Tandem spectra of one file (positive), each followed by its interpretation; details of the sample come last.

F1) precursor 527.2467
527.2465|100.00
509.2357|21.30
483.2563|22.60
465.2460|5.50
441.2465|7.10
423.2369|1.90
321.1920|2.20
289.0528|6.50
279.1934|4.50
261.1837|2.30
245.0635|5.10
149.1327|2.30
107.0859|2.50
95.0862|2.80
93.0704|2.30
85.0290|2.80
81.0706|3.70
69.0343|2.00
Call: The ion is C24H40NaO11+. CE 27.5.
Peak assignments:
527.2465 precursor
509.2357 C24H38NaO10+ loss of H2O
483.2563 C23H40NaO9+ loss of CO2
465.2460 C23H38NaO8+ loss of CH2O3
441.2465 C21H38NaO8+ loss of C3H2O3
321.1920 C15H29O7+
289.0528 C9H14NaO9+
279.1934 C15H28NaO3+
245.0635 C8H14NaO7+
149.1327 C11H17+
107.0859 C8H11+
95.0862 C7H11+
93.0704 C7H9+
85.0290 C4H5O2+
81.0706 C6H9+
69.0343 C4H5O+

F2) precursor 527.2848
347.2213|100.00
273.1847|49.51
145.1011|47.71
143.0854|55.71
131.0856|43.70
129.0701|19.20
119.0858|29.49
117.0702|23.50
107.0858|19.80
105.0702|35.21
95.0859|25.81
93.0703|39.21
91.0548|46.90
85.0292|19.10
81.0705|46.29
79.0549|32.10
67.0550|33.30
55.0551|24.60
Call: The ion is C27H43O10+. CE 27.5.
Peak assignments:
347.2213 C21H31O4+ loss of C6H12O6
273.1847 C18H25O2+
145.1011 C11H13+
143.0854 C11H11+
131.0856 C10H11+
129.0701 C10H9+
119.0858 C9H11+
117.0702 C9H9+
107.0858 C8H11+
105.0702 C8H9+
95.0859 C7H11+
93.0703 C7H9+
91.0548 C7H7+
85.0292 C4H5O2+
81.0705 C6H9+
79.0549 C6H7+
67.0550 C5H7+
55.0551 C4H7+

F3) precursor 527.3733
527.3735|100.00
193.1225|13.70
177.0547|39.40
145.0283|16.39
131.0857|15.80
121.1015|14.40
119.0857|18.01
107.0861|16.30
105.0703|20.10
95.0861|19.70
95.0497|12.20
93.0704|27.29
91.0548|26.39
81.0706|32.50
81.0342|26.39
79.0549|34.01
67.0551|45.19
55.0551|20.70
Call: The ion is C33H51O5+. CE 27.5.
Peak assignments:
527.3735 precursor
193.1225 C12H17O2+
177.0547 C10H9O3+
145.0283 C9H5O2+
131.0857 C10H11+
121.1015 C9H13+
119.0857 C9H11+
107.0861 C8H11+
105.0703 C8H9+
95.0861 C7H11+
95.0497 C6H7O+
93.0704 C7H9+
91.0548 C7H7+
81.0706 C6H9+
81.0342 C5H5O+
79.0549 C6H7+
67.0551 C5H7+
55.0551 C4H7+

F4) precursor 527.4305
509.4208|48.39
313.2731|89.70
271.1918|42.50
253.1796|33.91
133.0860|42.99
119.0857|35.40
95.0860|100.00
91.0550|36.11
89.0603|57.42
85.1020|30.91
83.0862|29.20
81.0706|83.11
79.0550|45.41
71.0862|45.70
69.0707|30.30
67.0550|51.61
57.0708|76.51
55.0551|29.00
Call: C31H59O6+; most likely C31H58O6 as [M+H]+. No structure assigned. Class: Glycerolipids. CE 27.5.
Peak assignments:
509.4208 C31H57O5+ loss of H2O
313.2731 C19H37O3+
253.1796 C15H25O3+
119.0857 C9H11+
95.0860 C7H11+
91.0550 C7H7+
85.1020 C6H13+
83.0862 C6H11+
81.0706 C6H9+
79.0550 C6H7+
71.0862 C5H11+
69.0707 C5H9+
67.0550 C5H7+
57.0708 C4H9+
55.0551 C4H7+

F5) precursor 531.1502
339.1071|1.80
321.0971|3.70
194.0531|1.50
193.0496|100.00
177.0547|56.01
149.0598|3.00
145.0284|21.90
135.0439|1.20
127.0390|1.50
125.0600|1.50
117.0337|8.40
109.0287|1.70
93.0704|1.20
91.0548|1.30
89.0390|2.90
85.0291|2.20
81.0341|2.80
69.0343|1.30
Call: C26H27O12+; most likely C26H26O12 as [M+H]+. No structure assigned. CE 27.5.
Peak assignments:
193.0496 C10H9O4+
177.0547 C10H9O3+
145.0284 C9H5O2+
117.0337 C8H5O+

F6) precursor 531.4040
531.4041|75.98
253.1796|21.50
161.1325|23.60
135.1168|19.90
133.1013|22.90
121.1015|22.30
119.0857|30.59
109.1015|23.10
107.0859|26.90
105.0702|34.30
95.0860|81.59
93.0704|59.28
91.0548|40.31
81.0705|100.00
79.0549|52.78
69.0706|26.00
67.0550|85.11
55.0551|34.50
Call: The ion is C33H55O5+. CE 27.5.
Peak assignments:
531.4041 precursor
253.1796 C15H25O3+
161.1325 C12H17+
135.1168 C10H15+
133.1013 C10H13+
121.1015 C9H13+
119.0857 C9H11+
109.1015 C8H13+
107.0859 C8H11+
105.0702 C8H9+
95.0860 C7H11+
93.0704 C7H9+
91.0548 C7H7+
81.0705 C6H9+
79.0549 C6H7+
69.0706 C5H9+
67.0550 C5H7+
55.0551 C4H7+

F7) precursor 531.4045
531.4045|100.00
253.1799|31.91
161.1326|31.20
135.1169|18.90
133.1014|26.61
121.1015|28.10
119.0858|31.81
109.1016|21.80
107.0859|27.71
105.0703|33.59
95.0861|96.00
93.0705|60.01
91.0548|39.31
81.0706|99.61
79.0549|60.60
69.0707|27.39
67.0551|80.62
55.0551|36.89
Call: The ion is C33H55O5+. CE 27.5.
Peak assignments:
531.4045 precursor
253.1799 C15H25O3+
161.1326 C12H17+
135.1169 C10H15+
133.1014 C10H13+
121.1015 C9H13+
119.0858 C9H11+
109.1016 C8H13+
107.0859 C8H11+
105.0703 C8H9+
95.0861 C7H11+
93.0705 C7H9+
91.0548 C7H7+
81.0706 C6H9+
79.0549 C6H7+
69.0707 C5H9+
67.0551 C5H7+
55.0551 C4H7+

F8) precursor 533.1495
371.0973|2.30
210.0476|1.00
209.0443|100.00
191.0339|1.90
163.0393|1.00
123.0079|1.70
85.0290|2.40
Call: The ion is C22H29O15+. CE 27.5.
Peak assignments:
209.0443 C10H9O5+

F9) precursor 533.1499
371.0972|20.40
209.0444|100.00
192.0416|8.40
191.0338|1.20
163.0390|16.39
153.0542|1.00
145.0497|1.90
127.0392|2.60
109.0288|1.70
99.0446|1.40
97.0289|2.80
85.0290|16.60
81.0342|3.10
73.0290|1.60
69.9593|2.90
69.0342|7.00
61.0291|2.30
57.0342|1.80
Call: The ion is C22H29O15+. CE 27.5.
Peak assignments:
371.0972 C16H19O10+ loss of C6H10O5
209.0444 C10H9O5+
163.0390 C9H7O3+
85.0290 C4H5O2+
69.0342 C4H5O+

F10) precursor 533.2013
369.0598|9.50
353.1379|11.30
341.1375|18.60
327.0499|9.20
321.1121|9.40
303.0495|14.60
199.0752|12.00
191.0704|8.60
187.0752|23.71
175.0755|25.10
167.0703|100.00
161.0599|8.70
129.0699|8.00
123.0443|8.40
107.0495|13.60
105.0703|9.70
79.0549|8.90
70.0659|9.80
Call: The ion is C27H33O11+. CE 27.5.
Peak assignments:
353.1379 C21H21O5+ loss of C6H12O6
327.0499 C17H11O7+
321.1121 C20H17O4+
303.0495 C15H11O7+
199.0752 C13H11O2+
191.0704 C11H11O3+
187.0752 C12H11O2+
175.0755 C11H11O2+
167.0703 C9H11O3+
161.0599 C10H9O2+
129.0699 C10H9+
123.0443 C7H7O2+
107.0495 C7H7O+
105.0703 C8H9+
79.0549 C6H7+

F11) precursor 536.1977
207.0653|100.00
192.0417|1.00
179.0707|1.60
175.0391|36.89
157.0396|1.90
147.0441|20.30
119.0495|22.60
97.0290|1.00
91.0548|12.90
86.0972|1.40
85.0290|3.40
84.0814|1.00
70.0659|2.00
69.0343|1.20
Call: C22H34NO14+; most likely C22H30O14 as [M+NH4]+. No structure assigned. CE 27.5.
Peak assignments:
207.0653 C11H11O4+
175.0391 C10H7O3+
147.0441 C9H7O2+
119.0495 C8H7O+
91.0548 C7H7+

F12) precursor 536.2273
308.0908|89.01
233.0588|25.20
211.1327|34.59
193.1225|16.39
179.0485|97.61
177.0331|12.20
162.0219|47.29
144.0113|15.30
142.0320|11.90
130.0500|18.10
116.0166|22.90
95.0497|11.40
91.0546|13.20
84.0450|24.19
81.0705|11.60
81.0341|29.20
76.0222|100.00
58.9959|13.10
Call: C22H38N3O10S+; most likely C22H37N3O10S as [M+H]+. No structure assigned. CE 27.5.
Peak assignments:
308.0908 C10H18N3O6S+
233.0588 C8H13N2O4S+
211.1327 C12H19O3+
193.1225 C12H17O2+
162.0219 C5H8NO3S+
144.0113 C5H6NO2S+
142.0320 C6H8NOS+
130.0500 C5H8NO3+
116.0166 C4H6NOS+
95.0497 C6H7O+
91.0546 C7H7+
84.0450 C4H6NO+
81.0705 C6H9+
81.0341 C5H5O+
76.0222 C2H6NS+
58.9959 C2H3S+

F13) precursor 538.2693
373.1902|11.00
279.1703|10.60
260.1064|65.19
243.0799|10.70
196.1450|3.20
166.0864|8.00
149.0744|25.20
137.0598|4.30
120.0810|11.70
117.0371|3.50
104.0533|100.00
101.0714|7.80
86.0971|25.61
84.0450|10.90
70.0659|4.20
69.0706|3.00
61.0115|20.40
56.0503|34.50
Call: C25H40N5O6S+; most likely C25H39N5O6S as [M+H]+. No structure assigned. CE 27.5.
Peak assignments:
373.1902 C16H29N4O4S+ loss of C9H11NO2
279.1703 C15H23N2O3+
166.0864 C9H12NO2+
149.0744 C5H13N2OS+
137.0598 C8H9O2+
120.0810 C8H10N+
104.0533 C4H10NS+
101.0714 C4H9N2O+
86.0971 C5H12N+
84.0450 C4H6NO+
70.0659 C4H8N+
61.0115 C2H5S+
56.0503 C3H6N+

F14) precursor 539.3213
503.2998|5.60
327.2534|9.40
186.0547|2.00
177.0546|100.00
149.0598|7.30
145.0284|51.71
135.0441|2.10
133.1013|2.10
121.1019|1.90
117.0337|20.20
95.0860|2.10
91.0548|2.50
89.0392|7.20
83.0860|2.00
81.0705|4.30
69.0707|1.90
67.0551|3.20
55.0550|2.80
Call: Tentative composition C29H47O9+. CE 27.5.
Peak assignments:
503.2998 C29H43O7+ loss of 2 H2O
327.2534 C19H35O4+
177.0546 C10H9O3+
149.0598 C9H9O2+
145.0284 C9H5O2+
117.0337 C8H5O+
89.0392 C7H5+
81.0705 C6H9+

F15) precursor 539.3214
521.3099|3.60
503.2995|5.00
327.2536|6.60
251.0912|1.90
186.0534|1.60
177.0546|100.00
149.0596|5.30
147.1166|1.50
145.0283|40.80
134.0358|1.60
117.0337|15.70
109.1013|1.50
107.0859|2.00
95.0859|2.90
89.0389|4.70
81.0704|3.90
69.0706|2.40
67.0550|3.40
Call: Tentative composition C29H47O9+. CE 27.5.
Peak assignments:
503.2995 C29H43O7+ loss of 2 H2O
327.2536 C19H35O4+
177.0546 C10H9O3+
149.0596 C9H9O2+
145.0283 C9H5O2+
117.0337 C8H5O+
89.0389 C7H5+

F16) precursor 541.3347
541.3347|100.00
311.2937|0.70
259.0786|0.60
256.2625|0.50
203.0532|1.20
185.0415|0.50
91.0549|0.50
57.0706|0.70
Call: Not annotated. CE 27.5.

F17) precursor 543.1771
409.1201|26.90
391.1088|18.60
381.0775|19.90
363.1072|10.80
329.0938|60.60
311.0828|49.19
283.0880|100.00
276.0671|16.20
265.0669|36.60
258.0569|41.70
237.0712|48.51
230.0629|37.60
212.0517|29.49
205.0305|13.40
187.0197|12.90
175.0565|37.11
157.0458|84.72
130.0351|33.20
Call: Unknown. CE 27.5.

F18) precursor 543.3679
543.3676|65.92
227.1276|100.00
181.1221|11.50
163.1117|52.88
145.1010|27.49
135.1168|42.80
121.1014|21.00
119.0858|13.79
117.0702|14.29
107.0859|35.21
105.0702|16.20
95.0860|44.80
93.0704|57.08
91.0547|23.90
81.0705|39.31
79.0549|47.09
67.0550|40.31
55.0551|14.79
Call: The ion is C33H51O6+. CE 27.5.
Peak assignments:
543.3676 precursor
227.1276 C12H19O4+
181.1221 C11H17O2+
163.1117 C11H15O+
145.1010 C11H13+
135.1168 C10H15+
121.1014 C9H13+
119.0858 C9H11+
117.0702 C9H9+
107.0859 C8H11+
105.0702 C8H9+
95.0860 C7H11+
93.0704 C7H9+
91.0547 C7H7+
81.0705 C6H9+
79.0549 C6H7+
67.0550 C5H7+
55.0551 C4H7+

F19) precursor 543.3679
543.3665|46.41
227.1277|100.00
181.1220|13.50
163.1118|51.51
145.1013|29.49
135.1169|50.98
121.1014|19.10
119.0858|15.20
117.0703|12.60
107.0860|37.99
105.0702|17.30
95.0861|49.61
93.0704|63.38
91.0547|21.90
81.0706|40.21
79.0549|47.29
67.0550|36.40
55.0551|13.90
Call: The ion is C33H51O6+. CE 27.5.
Peak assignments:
543.3665 precursor
227.1277 C12H19O4+
181.1220 C11H17O2+
163.1118 C11H15O+
145.1013 C11H13+
135.1169 C10H15+
121.1014 C9H13+
119.0858 C9H11+
117.0703 C9H9+
107.0860 C8H11+
105.0702 C8H9+
95.0861 C7H11+
93.0704 C7H9+
91.0547 C7H7+
81.0706 C6H9+
79.0549 C6H7+
67.0550 C5H7+
55.0551 C4H7+

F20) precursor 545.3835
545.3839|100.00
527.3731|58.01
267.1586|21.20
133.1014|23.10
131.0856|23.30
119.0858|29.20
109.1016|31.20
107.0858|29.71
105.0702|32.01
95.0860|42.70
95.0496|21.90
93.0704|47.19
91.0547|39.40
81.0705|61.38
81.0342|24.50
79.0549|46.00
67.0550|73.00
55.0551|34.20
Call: The ion is C33H53O6+. CE 27.5.
Peak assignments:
545.3839 precursor
527.3731 C33H51O5+ loss of H2O
267.1586 C15H23O4+
133.1014 C10H13+
131.0856 C10H11+
119.0858 C9H11+
109.1016 C8H13+
107.0858 C8H11+
105.0702 C8H9+
95.0860 C7H11+
95.0496 C6H7O+
93.0704 C7H9+
91.0547 C7H7+
81.0705 C6H9+
81.0342 C5H5O+
79.0549 C6H7+
67.0550 C5H7+
55.0551 C4H7+

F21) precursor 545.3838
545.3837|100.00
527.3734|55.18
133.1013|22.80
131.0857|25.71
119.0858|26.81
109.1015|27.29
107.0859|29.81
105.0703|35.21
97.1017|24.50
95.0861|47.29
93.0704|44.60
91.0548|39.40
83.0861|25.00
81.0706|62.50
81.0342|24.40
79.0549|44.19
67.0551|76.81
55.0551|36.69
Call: The ion is C33H53O6+. CE 27.5.
Peak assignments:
545.3837 precursor
527.3734 C33H51O5+ loss of H2O
133.1013 C10H13+
131.0857 C10H11+
119.0858 C9H11+
109.1015 C8H13+
107.0859 C8H11+
105.0703 C8H9+
97.1017 C7H13+
95.0861 C7H11+
93.0704 C7H9+
91.0548 C7H7+
83.0861 C6H11+
81.0706 C6H9+
81.0342 C5H5O+
79.0549 C6H7+
67.0551 C5H7+
55.0551 C4H7+

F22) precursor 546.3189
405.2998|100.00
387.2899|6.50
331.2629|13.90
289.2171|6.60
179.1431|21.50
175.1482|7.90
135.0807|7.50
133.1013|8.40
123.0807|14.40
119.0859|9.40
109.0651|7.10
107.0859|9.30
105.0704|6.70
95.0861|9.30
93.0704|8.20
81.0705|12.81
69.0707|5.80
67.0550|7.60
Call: The ion is C27H49NO8P+. CE 27.5.
Peak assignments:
405.2998 C25H41O4+ loss of C2H8NO4P
387.2899 C25H39O3+ loss of C2H10NO5P
331.2629 C22H35O2+
289.2171 C19H29O2+
179.1431 C12H19O+
175.1482 C13H19+
135.0807 C9H11O+
133.1013 C10H13+
123.0807 C8H11O+
119.0859 C9H11+
109.0651 C7H9O+
107.0859 C8H11+
105.0704 C8H9+
95.0861 C7H11+
93.0704 C7H9+
81.0705 C6H9+
69.0707 C5H9+
67.0550 C5H7+

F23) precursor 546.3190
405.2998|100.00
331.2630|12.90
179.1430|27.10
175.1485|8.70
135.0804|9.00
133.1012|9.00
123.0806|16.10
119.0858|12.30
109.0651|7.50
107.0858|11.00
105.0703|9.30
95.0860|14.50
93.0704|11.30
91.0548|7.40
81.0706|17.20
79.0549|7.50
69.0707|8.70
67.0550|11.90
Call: The ion is C27H49NO8P+. CE 27.5.
Peak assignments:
405.2998 C25H41O4+ loss of C2H8NO4P
331.2630 C22H35O2+
179.1430 C12H19O+
175.1485 C13H19+
135.0804 C9H11O+
133.1012 C10H13+
123.0806 C8H11O+
119.0858 C9H11+
109.0651 C7H9O+
107.0858 C8H11+
105.0703 C8H9+
95.0860 C7H11+
93.0704 C7H9+
91.0548 C7H7+
81.0706 C6H9+
79.0549 C6H7+
69.0707 C5H9+
67.0550 C5H7+

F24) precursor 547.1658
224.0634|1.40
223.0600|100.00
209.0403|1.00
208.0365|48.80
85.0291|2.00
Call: The ion is C23H31O15+. CE 27.5.
Peak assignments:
223.0600 C11H11O5+
208.0365 C10H8O5+•

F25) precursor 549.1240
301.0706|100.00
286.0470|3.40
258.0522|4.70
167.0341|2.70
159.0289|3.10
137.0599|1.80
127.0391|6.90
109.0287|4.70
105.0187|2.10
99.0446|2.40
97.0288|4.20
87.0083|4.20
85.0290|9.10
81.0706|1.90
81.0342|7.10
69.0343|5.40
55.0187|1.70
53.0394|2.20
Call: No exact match. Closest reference: Luteolin 7-O-(6''-malonylglucoside), O=C(O)CC(=O)OCC1OC(Oc2cc(O)c3c(=O)cc(-c4ccc(O)c(O)c4)oc3c2)C(O)C(O)C1O ([M+H]+ 535.1082), shifted by +14.0157 (+CH2). 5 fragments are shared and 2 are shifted. Ion C25H25O14+, neutral C25H24O14. The formula is firmer than the structure. CE 27.5.
Peak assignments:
301.0706 C16H13O6+
159.0289 C6H7O5+
127.0391 C6H7O3+
109.0287 C6H5O2+
105.0187 C3H5O4+
99.0446 C5H7O2+
97.0288 C5H5O2+
85.0290 C4H5O2+

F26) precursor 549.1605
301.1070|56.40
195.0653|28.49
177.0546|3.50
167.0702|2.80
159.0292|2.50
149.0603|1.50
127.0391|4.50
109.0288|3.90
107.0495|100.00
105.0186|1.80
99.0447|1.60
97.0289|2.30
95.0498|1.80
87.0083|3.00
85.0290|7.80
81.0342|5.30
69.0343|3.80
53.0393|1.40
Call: C26H29O13+; most likely C26H28O13 as [M+H]+. No structure assigned. CE 27.5.
Peak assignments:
301.1070 C17H17O5+
195.0653 C10H11O4+
127.0391 C6H7O3+
107.0495 C7H7O+
85.0290 C4H5O2+
81.0342 C5H5O+

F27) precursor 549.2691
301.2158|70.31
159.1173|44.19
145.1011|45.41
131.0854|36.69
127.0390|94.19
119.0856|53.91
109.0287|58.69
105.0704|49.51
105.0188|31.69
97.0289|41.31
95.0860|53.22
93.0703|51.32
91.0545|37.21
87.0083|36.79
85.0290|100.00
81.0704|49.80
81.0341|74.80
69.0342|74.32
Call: The ion is C29H41O10+. CE 27.5.
Peak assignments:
301.2158 C20H29O2+
159.1173 C12H15+
145.1011 C11H13+
131.0854 C10H11+
127.0390 C6H7O3+
119.0856 C9H11+
109.0287 C6H5O2+
105.0704 C8H9+
105.0188 C3H5O4+
97.0289 C5H5O2+
95.0860 C7H11+
93.0703 C7H9+
91.0545 C7H7+
87.0083 C3H3O3+
85.0290 C4H5O2+
81.0704 C6H9+
81.0341 C5H5O+
69.0342 C4H5O+

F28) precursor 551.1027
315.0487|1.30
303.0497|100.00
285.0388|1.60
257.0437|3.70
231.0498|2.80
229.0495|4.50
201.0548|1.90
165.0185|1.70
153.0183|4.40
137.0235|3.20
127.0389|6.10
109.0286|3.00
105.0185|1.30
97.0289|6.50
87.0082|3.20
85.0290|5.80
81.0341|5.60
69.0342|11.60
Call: Putatively Quercetin 3-O-malonylglucoside (C24H22O15, [M+H]+): O=C(O)CC(=O)OCC1OC(Oc2c(-c3ccc(O)c(O)c3)oc3cc(O)cc(O)c3c2=O)C(O)C(O)C1O Regioisomers cannot be ruled out by MS2. CE 27.5.
Peak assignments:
303.0497 C15H11O7+
285.0388 C15H9O6+
257.0437 C14H9O5+
231.0498 C9H11O7+
229.0495 C13H9O4+
201.0548 C12H9O3+
165.0185 C8H5O4+
153.0183 C7H5O4+
137.0235 C7H5O3+
127.0389 C6H7O3+
109.0286 C6H5O2+
105.0185 C3H5O4+
97.0289 C5H5O2+
87.0082 C3H3O3+
85.0290 C4H5O2+
81.0341 C5H5O+
69.0342 C4H5O+

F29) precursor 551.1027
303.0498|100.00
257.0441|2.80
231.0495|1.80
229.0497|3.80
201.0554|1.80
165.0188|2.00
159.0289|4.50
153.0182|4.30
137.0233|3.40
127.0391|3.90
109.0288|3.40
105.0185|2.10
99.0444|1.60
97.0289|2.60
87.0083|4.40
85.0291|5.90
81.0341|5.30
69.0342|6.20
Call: Neutral formula C24H22O15 ([M+H]+); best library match Quercetin 3-O-malonylglucoside, SMILES O=C(O)CC(=O)OCC1OC(Oc2c(-c3ccc(O)c(O)c3)oc3cc(O)cc(O)c3c2=O)C(O)C(O)C1O. A positional isomer or stereoisomer could give the same spectrum. CE 27.5.
Peak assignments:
303.0498 C15H11O7+
257.0441 C14H9O5+
231.0495 C9H11O7+
229.0497 C13H9O4+
201.0554 C12H9O3+
165.0188 C8H5O4+
159.0289 C6H7O5+
153.0182 C7H5O4+
137.0233 C7H5O3+
127.0391 C6H7O3+
109.0288 C6H5O2+
105.0185 C3H5O4+
99.0444 C5H7O2+
97.0289 C5H5O2+
87.0083 C3H3O3+
85.0291 C4H5O2+
81.0341 C5H5O+
69.0342 C4H5O+

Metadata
Study organism: Hemerocallis fulva
Mass spectrometer: Q Exactive
Data set: Reference metabolome of Hemerocallis fulva, several tissues, redundant spectra removed
